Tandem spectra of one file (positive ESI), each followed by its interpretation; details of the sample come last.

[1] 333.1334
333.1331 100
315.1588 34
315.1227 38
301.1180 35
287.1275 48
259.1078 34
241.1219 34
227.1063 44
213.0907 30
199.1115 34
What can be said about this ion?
The ion is C18H21O6+. Confidence 1.00. RT 4.9 min.
Annotated peaks: 333.1331 precursor; 315.1227 C18H19O5+ loss of H2O; 287.1275 C17H19O4+ loss of CH2O2; 241.1219 C16H17O2+ loss of C2H4O4; 227.1063 C15H15O2+; 213.0907 C14H13O2+; 199.1115 C14H15O+

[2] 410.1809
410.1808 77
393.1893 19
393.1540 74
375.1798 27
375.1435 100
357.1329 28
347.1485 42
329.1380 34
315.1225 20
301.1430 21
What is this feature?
The ion is C20H28NO8+. Confidence 0.97. RT 5.3 min.
Annotated peaks: 410.1808 precursor; 393.1540 C20H25O8+ loss of NH3; 375.1435 C20H23O7+ loss of H2O + NH3; 357.1329 C20H21O6+ loss of 2 H2O + NH3; 347.1485 C19H23O6+ loss of CH5NO2; 329.1380 C19H21O5+ loss of CH7NO3; 315.1225 C18H19O5+ loss of C2H9NO3; 301.1430 C18H21O4+

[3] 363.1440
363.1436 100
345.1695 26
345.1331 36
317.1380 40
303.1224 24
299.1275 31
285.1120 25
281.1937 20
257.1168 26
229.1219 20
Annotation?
The ion is C19H23O7+. Confidence 1.00. RT 5.2 min.
Annotated peaks: 363.1436 precursor; 345.1331 C19H21O6+ loss of H2O; 317.1380 C18H21O5+ loss of CH2O2; 303.1224 C17H19O5+ loss of C2H4O2; 299.1275 C18H19O4+ loss of CH2O2 + H2O; 285.1120 C17H17O4+ loss of C2H6O3; 257.1168 C16H17O3+; 229.1219 C15H17O2+

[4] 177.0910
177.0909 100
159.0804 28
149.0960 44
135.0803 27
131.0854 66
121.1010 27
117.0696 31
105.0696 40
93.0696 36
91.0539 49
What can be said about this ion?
The ion is C11H13O2+. Confidence 1.00. RT 5.1 min.
Annotated peaks: 177.0909 precursor; 159.0804 C11H11O+ loss of H2O; 149.0960 C10H13O+ loss of CO; 135.0803 C9H11O+ loss of C2H2O; 131.0854 C10H11+ loss of CH2O2; 121.1010 C9H13+ loss of C2O2; 117.0696 C9H9+ loss of C2H4O2; 105.0696 C8H9+ loss of C3H4O2; 93.0696 C7H9+ loss of C4H4O2; 91.0539 C7H7+ loss of C4H6O2

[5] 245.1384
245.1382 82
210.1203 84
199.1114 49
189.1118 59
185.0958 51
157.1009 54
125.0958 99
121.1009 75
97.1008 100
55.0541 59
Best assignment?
The ion is C12H21O5+. Confidence 1.00. RT 5.2 min.
Annotated peaks: 245.1382 precursor; 189.1118 C9H17O4+ loss of C3H4O; 125.0958 C8H13O+; 121.1009 C9H13+; 97.1008 C7H13+; 55.0541 C4H7+

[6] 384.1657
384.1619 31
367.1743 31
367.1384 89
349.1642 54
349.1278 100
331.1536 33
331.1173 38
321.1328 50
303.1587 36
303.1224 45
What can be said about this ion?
Likely formula C18H22O8 ([M+NH4]+, ion C18H26NO8+). Confidence 0.97. RT 5.0 min.
Annotated peaks: 384.1619 precursor; 367.1384 C18H23O8+ loss of NH3; 349.1278 C18H21O7+ loss of H2O + NH3; 331.1173 C18H19O6+ loss of 2 H2O + NH3; 321.1328 C17H21O6+ loss of CH5NO2; 303.1224 C17H19O5+ loss of CH7NO3

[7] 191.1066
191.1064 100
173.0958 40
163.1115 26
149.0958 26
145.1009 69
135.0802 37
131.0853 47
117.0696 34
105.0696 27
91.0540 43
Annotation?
The ion is C12H15O2+. Confidence 1.00. RT 5.3 min.
Annotated peaks: 191.1064 precursor; 173.0958 C12H13O+ loss of H2O; 163.1115 C11H15O+ loss of CO; 149.0958 C10H13O+ loss of C2H2O; 145.1009 C11H13+ loss of CH2O2; 135.0802 C9H11O+ loss of C3H4O; 131.0853 C10H11+ loss of C2H4O2; 117.0696 C9H9+ loss of C3H6O2; 105.0696 C8H9+ loss of C4H6O2; 91.0540 C7H7+

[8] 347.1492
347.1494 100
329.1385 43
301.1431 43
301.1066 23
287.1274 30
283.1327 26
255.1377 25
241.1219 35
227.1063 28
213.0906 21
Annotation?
The ion is C19H23O6+. Confidence 1.00. RT 5.0 min.
Annotated peaks: 347.1494 precursor; 329.1385 C19H21O5+ loss of H2O; 301.1431 C18H21O4+ loss of CH2O2; 301.1066 C17H17O5+ loss of C2H6O; 287.1274 C17H19O4+ loss of C2H4O2; 283.1327 C18H19O3+ loss of CH2O2 + H2O; 255.1377 C17H19O2+ loss of C2H4O4; 241.1219 C16H17O2+; 227.1063 C15H15O2+; 213.0906 C14H13O2+

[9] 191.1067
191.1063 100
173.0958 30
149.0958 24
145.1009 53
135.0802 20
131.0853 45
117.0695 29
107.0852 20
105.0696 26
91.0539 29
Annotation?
The ion is C12H15O2+. Confidence 1.00. RT 5.0 min.
Annotated peaks: 191.1063 precursor; 173.0958 C12H13O+ loss of H2O; 149.0958 C10H13O+ loss of C2H2O; 145.1009 C11H13+ loss of CH2O2; 135.0802 C9H11O+ loss of C3H4O; 131.0853 C10H11+ loss of C2H4O2; 117.0695 C9H9+ loss of C3H6O2; 107.0852 C8H11+ loss of C4H4O2; 105.0696 C8H9+ loss of C4H6O2; 91.0539 C7H7+

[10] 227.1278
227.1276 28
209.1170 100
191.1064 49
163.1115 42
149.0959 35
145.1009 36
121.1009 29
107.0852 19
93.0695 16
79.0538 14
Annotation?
The ion is C12H19O4+. Confidence 1.00. RT 5.3 min.
Annotated peaks: 227.1276 precursor; 209.1170 C12H17O3+ loss of H2O; 191.1064 C12H15O2+ loss of 2 H2O; 163.1115 C11H15O+ loss of CH2O2 + H2O; 149.0959 C10H13O+ loss of C2H6O3; 145.1009 C11H13+ loss of CH6O4; 121.1009 C9H13+; 107.0852 C8H11+; 93.0695 C7H9+; 79.0538 C6H7+

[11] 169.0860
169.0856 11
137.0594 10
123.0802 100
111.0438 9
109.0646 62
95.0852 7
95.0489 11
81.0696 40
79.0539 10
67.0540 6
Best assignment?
The ion is C9H13O3+. Confidence 1.00. RT 5.3 min.
Annotated peaks: 169.0856 precursor; 137.0594 C8H9O2+ loss of CH4O; 123.0802 C8H11O+ loss of CH2O2; 111.0438 C6H7O2+ loss of C3H6O; 109.0646 C7H9O+ loss of C2H4O2; 95.0852 C7H11+ loss of C2H2O3; 95.0489 C6H7O+ loss of C3H6O2; 81.0696 C6H9+ loss of C3H4O3; 79.0539 C6H7+ loss of C3H6O3; 67.0540 C5H7+

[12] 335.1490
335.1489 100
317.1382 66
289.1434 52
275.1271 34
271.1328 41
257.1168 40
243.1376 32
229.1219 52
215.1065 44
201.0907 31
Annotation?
The ion is C18H23O6+. Confidence 1.00. RT 5.1 min.
Annotated peaks: 335.1489 precursor; 317.1382 C18H21O5+ loss of H2O; 289.1434 C17H21O4+ loss of CH2O2; 275.1271 C16H19O4+ loss of C2H4O2; 271.1328 C17H19O3+ loss of CH2O2 + H2O; 257.1168 C16H17O3+ loss of C2H6O3; 243.1376 C16H19O2+ loss of C2H4O4; 229.1219 C15H17O2+; 215.1065 C14H15O2+; 201.0907 C13H13O2+

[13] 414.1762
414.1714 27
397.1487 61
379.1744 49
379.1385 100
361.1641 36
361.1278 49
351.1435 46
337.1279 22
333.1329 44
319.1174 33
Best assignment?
Likely formula C19H24O9 ([M+NH4]+, ion C19H28NO9+). Confidence 0.96. RT 5.0 min.
Annotated peaks: 414.1714 precursor; 397.1487 C19H25O9+ loss of NH3; 379.1385 C19H23O8+ loss of H2O + NH3; 361.1278 C19H21O7+ loss of 2 H2O + NH3; 351.1435 C18H23O7+ loss of CH5NO2; 337.1279 C17H21O7+ loss of C2H7NO2; 333.1329 C18H21O6+ loss of CH7NO3; 319.1174 C17H19O6+ loss of C2H9NO3

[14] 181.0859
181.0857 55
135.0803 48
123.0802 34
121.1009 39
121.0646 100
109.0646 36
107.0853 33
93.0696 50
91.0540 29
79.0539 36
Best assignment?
The ion is C10H13O3+. Confidence 1.00. RT 5.1 min.
Annotated peaks: 181.0857 precursor; 135.0803 C9H11O+ loss of CH2O2; 123.0802 C8H11O+ loss of C2H2O2; 121.0646 C8H9O+ loss of C2H4O2; 109.0646 C7H9O+ loss of C3H4O2; 107.0853 C8H11+ loss of C2H2O3; 93.0696 C7H9+ loss of C3H4O3; 91.0540 C7H7+ loss of C3H6O3; 79.0539 C6H7+

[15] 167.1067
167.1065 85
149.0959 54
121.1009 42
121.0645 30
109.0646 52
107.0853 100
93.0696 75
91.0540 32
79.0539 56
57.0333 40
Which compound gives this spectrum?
The ion is C10H15O2+. Confidence 1.00. RT 5.0 min.
Annotated peaks: 167.1065 precursor; 149.0959 C10H13O+ loss of H2O; 121.1009 C9H13+ loss of CH2O2; 121.0645 C8H9O+ loss of C2H6O; 109.0646 C7H9O+ loss of C3H6O; 107.0853 C8H11+ loss of C2H4O2; 93.0696 C7H9+ loss of C3H6O2; 91.0540 C7H7+ loss of C3H8O2; 79.0539 C6H7+ loss of C4H8O2; 57.0333 C3H5O+

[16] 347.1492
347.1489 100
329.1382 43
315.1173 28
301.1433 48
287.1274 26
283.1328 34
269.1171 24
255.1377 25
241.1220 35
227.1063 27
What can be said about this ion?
The ion is C19H23O6+. Confidence 1.00. RT 5.2 min.
Annotated peaks: 347.1489 precursor; 329.1382 C19H21O5+ loss of H2O; 301.1433 C18H21O4+ loss of CH2O2; 287.1274 C17H19O4+ loss of C2H4O2; 283.1328 C18H19O3+ loss of CH2O2 + H2O; 269.1171 C17H17O3+ loss of C2H6O3; 255.1377 C17H19O2+ loss of C2H4O4; 241.1220 C16H17O2+; 227.1063 C15H15O2+

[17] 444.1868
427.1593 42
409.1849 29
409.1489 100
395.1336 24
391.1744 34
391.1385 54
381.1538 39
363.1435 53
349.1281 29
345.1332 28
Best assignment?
Likely formula C20H26O10 ([M+NH4]+, ion C20H30NO10+). Confidence 0.97. RT 5.1 min.
Annotated peaks: 427.1593 C20H27O10+ loss of NH3; 409.1489 C20H25O9+ loss of H2O + NH3; 395.1336 C19H23O9+ loss of CH7NO; 391.1385 C20H23O8+ loss of 2 H2O + NH3; 381.1538 C19H25O8+ loss of CH5NO2; 363.1435 C19H23O7+ loss of CH7NO3; 349.1281 C18H21O7+ loss of C2H9NO3; 345.1332 C19H21O6+ loss of CH9NO4

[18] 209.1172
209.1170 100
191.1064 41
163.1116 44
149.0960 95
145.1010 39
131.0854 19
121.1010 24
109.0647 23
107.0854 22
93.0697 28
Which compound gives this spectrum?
The ion is C12H17O3+. Confidence 0.99. RT 5.3 min.
Annotated peaks: 209.1170 precursor; 191.1064 C12H15O2+ loss of H2O; 163.1116 C11H15O+ loss of CH2O2; 149.0960 C10H13O+ loss of C2H4O2; 145.1010 C11H13+ loss of CH2O2 + H2O; 131.0854 C10H11+ loss of C2H6O3; 121.1010 C9H13+ loss of C3H4O3; 109.0647 C7H9O+; 107.0854 C8H11+; 93.0697 C7H9+

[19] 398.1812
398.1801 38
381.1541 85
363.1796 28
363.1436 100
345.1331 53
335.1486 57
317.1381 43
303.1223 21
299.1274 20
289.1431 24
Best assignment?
The ion is C19H28NO8+. Confidence 1.00. RT 5.3 min.
Annotated peaks: 398.1801 precursor; 381.1541 C19H25O8+ loss of NH3; 363.1436 C19H23O7+ loss of H2O + NH3; 345.1331 C19H21O6+ loss of 2 H2O + NH3; 335.1486 C18H23O6+ loss of CH5NO2; 317.1381 C18H21O5+ loss of CH7NO3; 303.1223 C17H19O5+ loss of C2H9NO3; 299.1274 C18H19O4+ loss of CH9NO4; 289.1431 C17H21O4+

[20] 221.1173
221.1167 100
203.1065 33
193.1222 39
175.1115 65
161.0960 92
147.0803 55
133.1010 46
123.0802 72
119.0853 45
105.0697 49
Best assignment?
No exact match. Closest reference: artemisinin, CC1CCC2C(C)C(=O)OC3OC4(C)CCC1C32OO4 ([M+H-2H2O]+ 247.1329), shifted by -26.0157 (-C2H2). Ion formula C13H17O3+. Treat the relationship as a lead only. RT 5.1 min.
Annotated peaks: 221.1167 precursor; 203.1065 C13H15O2+ loss of H2O; 193.1222 C12H17O2+ loss of CO; 175.1115 C12H15O+ loss of CH2O2; 161.0960 C11H13O+ loss of C2H4O2; 147.0803 C10H11O+ loss of C3H6O2; 133.1010 C10H13+ loss of C3H4O3; 123.0802 C8H11O+ loss of C5H6O2; 119.0853 C9H11+; 105.0697 C8H9+

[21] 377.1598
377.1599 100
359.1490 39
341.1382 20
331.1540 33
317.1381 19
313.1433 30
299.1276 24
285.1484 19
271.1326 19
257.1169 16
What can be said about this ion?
Likely formula C20H24O7 ([M+H]+, ion C20H25O7+). Confidence 0.73. RT 5.3 min.
Annotated peaks: 377.1599 precursor; 359.1490 C20H23O6+ loss of H2O; 341.1382 C20H21O5+ loss of 2 H2O; 331.1540 C19H23O5+ loss of CH2O2; 317.1381 C18H21O5+ loss of C2H4O2; 313.1433 C19H21O4+ loss of CH2O2 + H2O; 299.1276 C18H19O4+ loss of C2H6O3; 285.1484 C18H21O3+ loss of C2H4O4; 271.1326 C17H19O3+; 257.1169 C16H17O3+

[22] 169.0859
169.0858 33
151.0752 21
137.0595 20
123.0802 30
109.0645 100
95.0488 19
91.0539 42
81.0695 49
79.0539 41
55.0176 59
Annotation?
The ion is C9H13O3+. Confidence 1.00. RT 5.1 min.
Annotated peaks: 169.0858 precursor; 151.0752 C9H11O2+ loss of H2O; 137.0595 C8H9O2+ loss of CH4O; 123.0802 C8H11O+ loss of CH2O2; 109.0645 C7H9O+ loss of C2H4O2; 95.0488 C6H7O+ loss of C3H6O2; 91.0539 C7H7+ loss of C2H6O3; 81.0695 C6H9+ loss of C3H4O3; 79.0539 C6H7+ loss of C3H6O3; 55.0176 C3H3O+

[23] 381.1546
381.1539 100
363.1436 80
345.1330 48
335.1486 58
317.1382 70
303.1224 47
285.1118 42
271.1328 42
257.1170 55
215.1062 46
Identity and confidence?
The ion is C19H25O8+. Confidence 1.00. RT 5.3 min.
Annotated peaks: 381.1539 precursor; 363.1436 C19H23O7+ loss of H2O; 345.1330 C19H21O6+ loss of 2 H2O; 335.1486 C18H23O6+ loss of CH2O2; 317.1382 C18H21O5+ loss of CH2O2 + H2O; 303.1224 C17H19O5+ loss of C2H6O3; 285.1118 C17H17O4+ loss of C2H8O4; 271.1328 C17H19O3+; 257.1170 C16H17O3+; 215.1062 C14H15O2+

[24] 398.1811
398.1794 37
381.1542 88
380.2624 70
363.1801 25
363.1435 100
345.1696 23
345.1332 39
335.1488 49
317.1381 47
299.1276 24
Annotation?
Likely formula C19H24O8 ([M+NH4]+, ion C19H28NO8+). Confidence 0.95. RT 5.0 min.
Annotated peaks: 398.1794 precursor; 381.1542 C19H25O8+ loss of NH3; 363.1435 C19H23O7+ loss of H2O + NH3; 345.1332 C19H21O6+ loss of 2 H2O + NH3; 335.1488 C18H23O6+ loss of CH5NO2; 317.1381 C18H21O5+ loss of CH7NO3; 299.1276 C18H19O4+ loss of CH9NO4

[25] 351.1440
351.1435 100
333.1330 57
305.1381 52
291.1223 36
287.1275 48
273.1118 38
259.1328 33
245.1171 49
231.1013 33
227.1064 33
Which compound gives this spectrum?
Likely formula C18H22O7 ([M+H]+, ion C18H23O7+). Confidence 0.86. RT 5.3 min.
Annotated peaks: 351.1435 precursor; 333.1330 C18H21O6+ loss of H2O; 305.1381 C17H21O5+ loss of CH2O2; 291.1223 C16H19O5+ loss of C2H4O2; 287.1275 C17H19O4+ loss of CH2O2 + H2O; 273.1118 C16H17O4+ loss of C2H6O3; 259.1328 C16H19O3+ loss of C2H4O4; 245.1171 C15H17O3+; 231.1013 C14H15O3+; 227.1064 C15H15O2+

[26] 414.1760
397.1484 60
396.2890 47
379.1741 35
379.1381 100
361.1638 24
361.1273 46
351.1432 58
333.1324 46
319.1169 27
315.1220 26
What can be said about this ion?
The ion is C19H28NO9+. Confidence 1.00. RT 4.9 min.
Annotated peaks: 397.1484 C19H25O9+ loss of NH3; 379.1381 C19H23O8+ loss of H2O + NH3; 361.1273 C19H21O7+ loss of 2 H2O + NH3; 351.1432 C18H23O7+ loss of CH5NO2; 333.1324 C18H21O6+ loss of CH7NO3; 319.1169 C17H19O6+ loss of C2H9NO3; 315.1220 C18H19O5+ loss of CH9NO4

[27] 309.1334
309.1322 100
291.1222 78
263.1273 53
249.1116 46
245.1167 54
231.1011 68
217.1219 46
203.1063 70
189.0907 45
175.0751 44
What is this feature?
Likely formula C16H20O6 ([M+H]+, ion C16H21O6+). Confidence 0.77. RT 4.9 min.
Annotated peaks: 309.1322 precursor; 291.1222 C16H19O5+ loss of H2O; 263.1273 C15H19O4+ loss of CH2O2; 249.1116 C14H17O4+ loss of C2H4O2; 245.1167 C15H17O3+ loss of CH2O2 + H2O; 231.1011 C14H15O3+ loss of C2H6O3; 217.1219 C14H17O2+ loss of C2H4O4; 203.1063 C13H15O2+; 189.0907 C12H13O2+; 175.0751 C11H11O2+

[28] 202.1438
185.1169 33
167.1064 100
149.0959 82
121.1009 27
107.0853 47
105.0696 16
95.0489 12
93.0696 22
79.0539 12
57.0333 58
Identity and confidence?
Likely formula C10H16O3 ([M+NH4]+, ion C10H20NO3+). Class: Lactones. Confidence 0.96. RT 5.2 min.
Candidates for C10H16O3 [M+NH4]+, with the chance of each: CC(=O)CCCCC1CCC(=O)O1 (in silico) (0.17); CC(=O)CCC1CC(=O)OC1(C)C (0.03); 6,6-dimethyl-5-(2-oxopropyl)oxan-2-one, CC(=O)CC1CCC(=O)OC1(C)C (0.03); other (0.77)
Annotated peaks: 185.1169 C10H17O3+ loss of NH3; 167.1064 C10H15O2+ loss of H2O + NH3; 149.0959 C10H13O+ loss of 2 H2O + NH3; 121.1009 C9H13+ loss of CH7NO3; 107.0853 C8H11+ loss of C2H9NO3; 105.0696 C8H9+ loss of C2H11NO3; 95.0489 C6H7O+; 93.0696 C7H9+; 79.0539 C6H7+; 57.0333 C3H5O+

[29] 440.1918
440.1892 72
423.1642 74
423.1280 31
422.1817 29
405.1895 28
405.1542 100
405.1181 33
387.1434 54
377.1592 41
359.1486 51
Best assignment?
Likely formula C21H26O9 ([M+NH4]+, ion C21H30NO9+). Confidence 0.91. RT 5.0 min.
Annotated peaks: 440.1892 precursor; 423.1642 C21H27O9+ loss of NH3; 405.1542 C21H25O8+ loss of H2O + NH3; 387.1434 C21H23O7+ loss of 2 H2O + NH3; 377.1592 C20H25O7+ loss of CH5NO2; 359.1486 C20H23O6+ loss of CH7NO3

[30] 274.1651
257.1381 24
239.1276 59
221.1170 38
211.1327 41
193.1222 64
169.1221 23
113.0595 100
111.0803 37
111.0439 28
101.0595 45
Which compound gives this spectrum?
The ion is C13H24NO5+. Confidence 1.00. RT 5.0 min.
Annotated peaks: 257.1381 C13H21O5+ loss of NH3; 239.1276 C13H19O4+ loss of H2O + NH3; 221.1170 C13H17O3+ loss of 2 H2O + NH3; 211.1327 C12H19O3+ loss of CH5NO2; 193.1222 C12H17O2+ loss of CH7NO3; 169.1221 C10H17O2+; 113.0595 C6H9O2+; 111.0803 C7H11O+; 111.0439 C6H7O2+; 101.0595 C5H9O2+

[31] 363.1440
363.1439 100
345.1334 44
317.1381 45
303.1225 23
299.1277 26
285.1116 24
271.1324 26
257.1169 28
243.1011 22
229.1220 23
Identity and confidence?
The ion is C19H23O7+. Confidence 1.00. RT 5.0 min.
Annotated peaks: 363.1439 precursor; 345.1334 C19H21O6+ loss of H2O; 317.1381 C18H21O5+ loss of CH2O2; 303.1225 C17H19O5+ loss of C2H4O2; 299.1277 C18H19O4+ loss of CH2O2 + H2O; 285.1116 C17H17O4+ loss of C2H6O3; 271.1324 C17H19O3+ loss of C2H4O4; 257.1169 C16H17O3+; 243.1011 C15H15O3+; 229.1220 C15H17O2+

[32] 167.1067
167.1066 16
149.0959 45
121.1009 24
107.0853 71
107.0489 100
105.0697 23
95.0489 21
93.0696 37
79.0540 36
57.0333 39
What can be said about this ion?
The ion is C10H15O2+. May be an in-source fragment. Confidence 1.00. RT 5.2 min.
Annotated peaks: 167.1066 precursor; 149.0959 C10H13O+ loss of H2O; 121.1009 C9H13+ loss of CH2O2; 107.0853 C8H11+ loss of C2H4O2; 107.0489 C7H7O+ loss of C3H8O; 105.0697 C8H9+ loss of C2H6O2; 95.0489 C6H7O+ loss of C4H8O; 93.0696 C7H9+ loss of C3H6O2; 79.0540 C6H7+ loss of C4H8O2; 57.0333 C3H5O+

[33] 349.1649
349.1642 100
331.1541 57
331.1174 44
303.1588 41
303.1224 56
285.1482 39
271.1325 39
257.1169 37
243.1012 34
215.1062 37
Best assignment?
The ion is C19H25O6+. Confidence 1.00. RT 5.2 min.
Annotated peaks: 349.1642 precursor; 331.1541 C19H23O5+ loss of H2O; 303.1588 C18H23O4+ loss of CH2O2; 303.1224 C17H19O5+ loss of C2H6O; 285.1482 C18H21O3+ loss of CH2O2 + H2O; 271.1325 C17H19O3+ loss of C2H6O3; 257.1169 C16H17O3+ loss of C3H8O3; 243.1012 C15H15O3+; 215.1062 C14H15O2+

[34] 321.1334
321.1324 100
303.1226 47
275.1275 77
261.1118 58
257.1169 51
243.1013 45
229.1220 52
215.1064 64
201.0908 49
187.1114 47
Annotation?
The ion is C17H21O6+. Confidence 1.00. RT 4.9 min.
Annotated peaks: 321.1324 precursor; 303.1226 C17H19O5+ loss of H2O; 275.1275 C16H19O4+ loss of CH2O2; 261.1118 C15H17O4+ loss of C2H4O2; 257.1169 C16H17O3+ loss of CH2O2 + H2O; 243.1013 C15H15O3+ loss of C2H6O3; 229.1220 C15H17O2+ loss of C2H4O4; 215.1064 C14H15O2+; 201.0908 C13H13O2+; 187.1114 C13H15O+

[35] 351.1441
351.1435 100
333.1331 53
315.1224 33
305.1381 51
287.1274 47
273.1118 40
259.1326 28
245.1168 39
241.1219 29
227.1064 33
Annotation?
The ion is C18H23O7+. Confidence 1.00. RT 5.0 min.
Annotated peaks: 351.1435 precursor; 333.1331 C18H21O6+ loss of H2O; 315.1224 C18H19O5+ loss of 2 H2O; 305.1381 C17H21O5+ loss of CH2O2; 287.1274 C17H19O4+ loss of CH2O2 + H2O; 273.1118 C16H17O4+ loss of C2H6O3; 259.1326 C16H19O3+ loss of C2H4O4; 245.1168 C15H17O3+; 241.1219 C16H17O2+; 227.1064 C15H15O2+

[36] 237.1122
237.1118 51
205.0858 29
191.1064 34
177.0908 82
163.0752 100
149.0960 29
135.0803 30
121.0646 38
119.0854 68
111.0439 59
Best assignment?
The ion is C13H17O4+. Confidence 1.00. RT 5.1 min.
Annotated peaks: 237.1118 precursor; 205.0858 C12H13O3+ loss of CH4O; 191.1064 C12H15O2+ loss of CH2O2; 177.0908 C11H13O2+ loss of C2H4O2; 163.0752 C10H11O2+ loss of C3H6O2; 149.0960 C10H13O+ loss of C3H4O3; 135.0803 C9H11O+; 121.0646 C8H9O+; 119.0854 C9H11+; 111.0439 C6H7O2+

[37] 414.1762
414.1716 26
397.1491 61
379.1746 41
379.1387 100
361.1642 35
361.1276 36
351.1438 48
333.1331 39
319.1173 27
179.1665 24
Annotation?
The ion is C19H28NO9+. Confidence 1.00. RT 5.2 min.
Annotated peaks: 414.1716 precursor; 397.1491 C19H25O9+ loss of NH3; 379.1387 C19H23O8+ loss of H2O + NH3; 361.1276 C19H21O7+ loss of 2 H2O + NH3; 351.1438 C18H23O7+ loss of CH5NO2; 333.1331 C18H21O6+ loss of CH7NO3; 319.1173 C17H19O6+ loss of C2H9NO3

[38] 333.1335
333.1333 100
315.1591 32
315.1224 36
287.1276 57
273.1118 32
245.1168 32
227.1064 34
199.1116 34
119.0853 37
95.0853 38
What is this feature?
The ion is C18H21O6+. Confidence 0.98. RT 5.1 min.
Annotated peaks: 333.1333 precursor; 315.1224 C18H19O5+ loss of H2O; 287.1276 C17H19O4+ loss of CH2O2; 273.1118 C16H17O4+ loss of C2H4O2; 245.1168 C15H17O3+ loss of C3H4O3; 227.1064 C15H15O2+; 199.1116 C14H15O+; 119.0853 C9H11+; 95.0853 C7H11+

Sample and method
Acquired on: Orbitrap Fusion Lumos
Method: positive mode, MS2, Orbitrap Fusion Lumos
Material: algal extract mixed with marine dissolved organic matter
Title: DOM LCMS-Interlab Study 2021 Lab5, version 2
